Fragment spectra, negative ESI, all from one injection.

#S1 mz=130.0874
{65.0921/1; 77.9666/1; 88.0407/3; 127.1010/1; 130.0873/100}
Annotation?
Ion formula C6H12NO2-; adduct and structure open. Estimated probability 0.98. Elutes at 2.7 min. Energy setting: 40.
Fragment ions: m/z 88.0407 C3H6NO2-; m/z 130.0873 precursor

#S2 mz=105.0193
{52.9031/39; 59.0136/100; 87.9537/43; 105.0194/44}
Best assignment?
Ion formula C3H5O4-; adduct and structure open. Estimated probability 1.00. Elutes at 2.8 min. Energy setting: 40.
Fragment ions: m/z 59.0136 C2H3O2-; m/z 105.0194 precursor

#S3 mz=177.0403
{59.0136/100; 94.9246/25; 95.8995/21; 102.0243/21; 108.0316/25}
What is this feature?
Ion formula C6H9O6-; adduct and structure open. Estimated probability 0.98. Elutes at 3.0 min. Energy setting: 40.
Fragment ions: m/z 59.0136 C2H3O2-

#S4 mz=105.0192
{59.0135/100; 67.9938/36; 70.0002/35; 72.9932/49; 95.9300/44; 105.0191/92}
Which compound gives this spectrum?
Ion formula C3H5O4-; adduct and structure open. Class: Organooxygen compounds. Estimated probability 1.00. Elutes at 3.3 min. Energy setting: 40.
Fragment ions: m/z 59.0135 C2H3O2-; m/z 72.9932 C2HO3-; m/z 105.0191 precursor

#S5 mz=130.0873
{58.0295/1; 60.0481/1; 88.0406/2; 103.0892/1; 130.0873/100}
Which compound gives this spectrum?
Ion formula C6H12NO2-; adduct and structure open. Estimated probability 0.99. Elutes at 3.4 min. Energy setting: 40.
Fragment ions: m/z 58.0295 C2H4NO-; m/z 88.0406 C3H6NO2-; m/z 130.0873 precursor

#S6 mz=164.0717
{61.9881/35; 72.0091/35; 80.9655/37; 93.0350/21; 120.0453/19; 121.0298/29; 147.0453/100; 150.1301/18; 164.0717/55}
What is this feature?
Ion formula C9H10NO2-; adduct and structure open. Estimated probability 1.00. Elutes at 4.0 min. Energy setting: 40.
Fragment ions: m/z 72.0091 C2H2NO2-; m/z 93.0350 C6H5O-; m/z 120.0453 C7H6NO-; m/z 121.0298 C7H5O2-; m/z 147.0453 C9H7O2-; m/z 164.0717 precursor

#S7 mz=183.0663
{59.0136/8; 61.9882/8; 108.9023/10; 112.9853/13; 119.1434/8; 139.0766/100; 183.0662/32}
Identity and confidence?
Ion C9H11O4-, likely [M-H]- of C9H12O4; structure open. Estimated probability 0.97. Elutes at 4.3 min. Energy setting: 40.
Fragment ions: m/z 59.0136 C2H3O2-; m/z 139.0766 C8H11O2-; m/z 183.0662 precursor

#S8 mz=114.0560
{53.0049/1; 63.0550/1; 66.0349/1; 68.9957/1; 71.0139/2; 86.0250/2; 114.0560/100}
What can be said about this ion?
Ion formula C5H8NO2-; adduct and structure open. Estimated probability 0.94. Elutes at 4.6 min. Energy setting: 40.
Fragment ions: m/z 66.0349 C4H4N-; m/z 71.0139 C3H3O2-; m/z 86.0250 C3H4NO2-; m/z 114.0560 precursor

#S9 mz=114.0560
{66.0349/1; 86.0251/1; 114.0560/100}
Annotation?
[M-H]- of C5H9NO2: Proline, O=C(O)C1CCCN1, or an isomer much like it. Class: Carboxylic acids and derivatives. Estimated probability 0.95. Elutes at 5.4 min. Energy setting: 40.
Fragment ions: m/z 66.0349 C4H4N-; m/z 86.0251 C3H4NO2-; m/z 114.0560 precursor
Structure candidates for C5H9NO2 [M-H]-, most likely first: 0.48 Proline, O=C(O)C1CCCN1; 0.52 something else

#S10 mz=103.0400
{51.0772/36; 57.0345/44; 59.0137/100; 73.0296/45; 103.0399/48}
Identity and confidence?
Ion formula C4H7O3-; adduct and structure open. Class: Organooxygen compounds. Estimated probability 1.00. Elutes at 5.5 min. Energy setting: 40.
Fragment ions: m/z 57.0345 C3H5O-; m/z 59.0137 C2H3O2-; m/z 73.0296 C3H5O2-; m/z 103.0399 precursor

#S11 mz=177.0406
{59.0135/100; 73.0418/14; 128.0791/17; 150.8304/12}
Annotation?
Ion formula C6H9O6-; adduct and structure open. Estimated probability 0.91. Elutes at 5.7 min. Energy setting: 40.
Fragment ions: m/z 59.0135 C2H3O2-

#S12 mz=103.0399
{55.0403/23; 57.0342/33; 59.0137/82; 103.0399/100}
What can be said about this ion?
Ion formula C4H7O3-; adduct and structure open. Estimated probability 1.00. Elutes at 6.7 min. Energy setting: 40.
Fragment ions: m/z 57.0342 C3H5O-; m/z 59.0137 C2H3O2-; m/z 103.0399 precursor

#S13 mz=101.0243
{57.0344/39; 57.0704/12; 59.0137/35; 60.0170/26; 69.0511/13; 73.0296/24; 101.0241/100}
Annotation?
Ion C4H5O3-, likely [M-H]- of C4H6O3; structure open. Estimated probability 0.97. Elutes at 7.4 min. Energy setting: 40.
Fragment ions: m/z 57.0344 C3H5O-; m/z 59.0137 C2H3O2-; m/z 73.0296 C3H5O2-; m/z 101.0241 precursor
Structure candidates for C4H6O3 [M-H]-, most likely first: 0.06 2-Oxobutyric acid, CCC(=O)C(=O)O; 0.06 3-hydroxybut-2-enoic acid, CC(O)=CC(=O)O; 0.04 Methylmalonic acid semialdehyde, CC(C=O)C(=O)O; 0.84 something else

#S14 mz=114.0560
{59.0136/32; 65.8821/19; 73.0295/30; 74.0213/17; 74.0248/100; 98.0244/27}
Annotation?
Ion formula C5H8NO2-; adduct and structure open. Estimated probability 0.94. Elutes at 7.9 min. Energy setting: 40.
Fragment ions: m/z 59.0136 C2H3O2-; m/z 73.0295 C3H5O2-; m/z 74.0248 C2H4NO2-; m/z 98.0244 C4H4NO2-

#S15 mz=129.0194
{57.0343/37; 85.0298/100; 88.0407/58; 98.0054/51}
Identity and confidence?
Ion C5H5O4-, likely [M-H]- of C5H6O4; structure open. Estimated probability 0.93. Elutes at 8.1 min. Energy setting: 40.
Fragment ions: m/z 57.0343 C3H5O-; m/z 85.0298 C4H5O2-
Structure candidates for C5H6O4 [M-H]-, most likely first: 0.34 Acetylpyruvic acid, CC(=O)CC(=O)C(=O)O; 0.08 4,5-dihydroxy-3-methyl-3H-furan-2-one, CC1C(=O)OC(O)=C1O; 0.58 something else

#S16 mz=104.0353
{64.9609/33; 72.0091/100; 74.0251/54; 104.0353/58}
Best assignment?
Ion C3H6NO3-, likely [M-H]- of C3H7NO3; structure open. Estimated probability 0.94. Elutes at 8.5 min. Energy setting: 40.
Fragment ions: m/z 72.0091 C2H2NO2-; m/z 74.0251 C2H4NO2-; m/z 104.0353 precursor
Structure candidates for C3H7NO3 [M-H]-, most likely first: 0.41 SERINE, NC(CO)C(=O)O; 0.10 1-amino-1,3-dihydroxypropan-2-one, NC(O)C(=O)CO; 0.49 something else

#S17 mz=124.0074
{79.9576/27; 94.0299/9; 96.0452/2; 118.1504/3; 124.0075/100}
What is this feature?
[M-H]- of C2H7NO3S: Taurine, NCCS(=O)(=O)O. Class: Organic sulfonic acids and derivatives. Estimated probability 0.94. Elutes at 8.6 min. Energy setting: 40.
Structure candidates for C2H7NO3S [M-H]-, most likely first: 0.94 Taurine, NCCS(=O)(=O)O; 0.06 something else

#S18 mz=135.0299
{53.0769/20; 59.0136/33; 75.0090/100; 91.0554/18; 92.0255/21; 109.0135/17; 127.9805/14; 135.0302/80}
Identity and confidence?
Ion formula C4H7O5-; adduct and structure open. Class: Organooxygen compounds. Estimated probability 1.00. Elutes at 8.6 min. Energy setting: 40.
Fragment ions: m/z 59.0136 C2H3O2-; m/z 75.0090 C2H3O3-; m/z 109.0135 C2H5O5-; m/z 135.0302 precursor

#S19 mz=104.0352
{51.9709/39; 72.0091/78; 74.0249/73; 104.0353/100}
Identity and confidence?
Ion C3H6NO3-, likely [M-H]- of C3H7NO3; structure open. Class: Carboxylic acids and derivatives. Estimated probability 0.94. Elutes at 9.4 min. Energy setting: 40.
Fragment ions: m/z 72.0091 C2H2NO2-; m/z 74.0249 C2H4NO2-; m/z 104.0353 precursor
Structure candidates for C3H7NO3 [M-H]-, most likely first: 0.48 SERINE, NC(CO)C(=O)O; 0.11 2,3-dihydroxypropanamide, NC(=O)C(O)CO; 0.41 something else

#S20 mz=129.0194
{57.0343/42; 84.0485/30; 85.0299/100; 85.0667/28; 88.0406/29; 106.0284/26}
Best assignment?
Ion C5H5O4-, likely [M-H]- of C5H6O4; structure open. Estimated probability 0.98. Elutes at 9.5 min. Energy setting: 40.
Fragment ions: m/z 57.0343 C3H5O-; m/z 85.0299 C4H5O2-
Structure candidates for C5H6O4 [M-H]-, most likely first: 0.27 Acetylpyruvic acid, CC(=O)CC(=O)C(=O)O; 0.14 Itaconic acid, C=C(CC(=O)O)C(=O)O; 0.07 O=C1CCC(C(=O)O)O1; 0.07 2,5-dioxopentanoic acid, O=CCCC(=O)C(=O)O; 0.45 something else

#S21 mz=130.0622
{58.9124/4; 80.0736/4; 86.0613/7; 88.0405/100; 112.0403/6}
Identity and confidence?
Ion C4H8N3O2-, likely [M-H]- of C4H9N3O2; structure open. Estimated probability 0.94. Elutes at 9.6 min. Energy setting: 40.
Fragment ions: m/z 88.0405 C3H6NO2-
Structure candidates for C4H9N3O2 [M-H]-, most likely first: 0.36 Creatine, CN(CC(=O)O)C(=N)N; 0.03 3-Guanidinopropionic acid, NC(N)=NCCC(=O)O; 0.61 something else

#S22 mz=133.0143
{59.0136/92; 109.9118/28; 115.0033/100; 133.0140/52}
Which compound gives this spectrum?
Ion formula C4H5O5-; adduct and structure open. Estimated probability 1.00. Elutes at 9.6 min. Energy setting: 40.
Fragment ions: m/z 59.0136 C2H3O2-; m/z 115.0033 C4H3O4-; m/z 133.0140 precursor

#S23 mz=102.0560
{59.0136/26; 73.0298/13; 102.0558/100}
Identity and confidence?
Ion C4H8NO2-, likely [M-H]- of C4H9NO2; structure open. Class: Carboxylic acids and derivatives. Estimated probability 0.98. Elutes at 9.8 min. Energy setting: 40.
Fragment ions: m/z 59.0136 C2H3O2-; m/z 73.0298 C3H5O2-; m/z 102.0558 precursor
Structure candidates for C4H9NO2 [M-H]-, most likely first: 0.19 3-aminoisobutanoic acid, CC(CN)C(=O)O; 0.81 something else

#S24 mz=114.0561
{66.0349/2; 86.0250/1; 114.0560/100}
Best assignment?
[M-H]- of C5H9NO2: Proline, O=C(O)C1CCCN1, or an isomer much like it. Class: Carboxylic acids and derivatives. Estimated probability 0.95. Elutes at 10.1 min. Energy setting: 40.
Fragment ions: m/z 66.0349 C4H4N-; m/z 86.0250 C3H4NO2-; m/z 114.0560 precursor
Structure candidates for C5H9NO2 [M-H]-, most likely first: 0.48 Proline, O=C(O)C1CCCN1; 0.52 something else

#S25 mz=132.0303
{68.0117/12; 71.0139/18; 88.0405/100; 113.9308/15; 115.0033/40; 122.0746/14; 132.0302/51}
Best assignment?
Ion formula C4H6NO4-; adduct and structure open. Class: Carboxylic acids and derivatives. Estimated probability 1.00. Elutes at 11.2 min. Energy setting: 40.
Fragment ions: m/z 71.0139 C3H3O2-; m/z 88.0405 C3H6NO2-; m/z 115.0033 C4H3O4-; m/z 132.0302 precursor

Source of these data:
Organism: Homo sapiens
Instrument: Thermo Q Exactive Plus Orbitrap
Material: tumor-infiltrating myeloid cells
Clinical group: glioblastoma
Run details: chromatography: HILIC; Water''s Xbridge amide (100 x 3mm, 3.5 um); treatment: Tumor
Title: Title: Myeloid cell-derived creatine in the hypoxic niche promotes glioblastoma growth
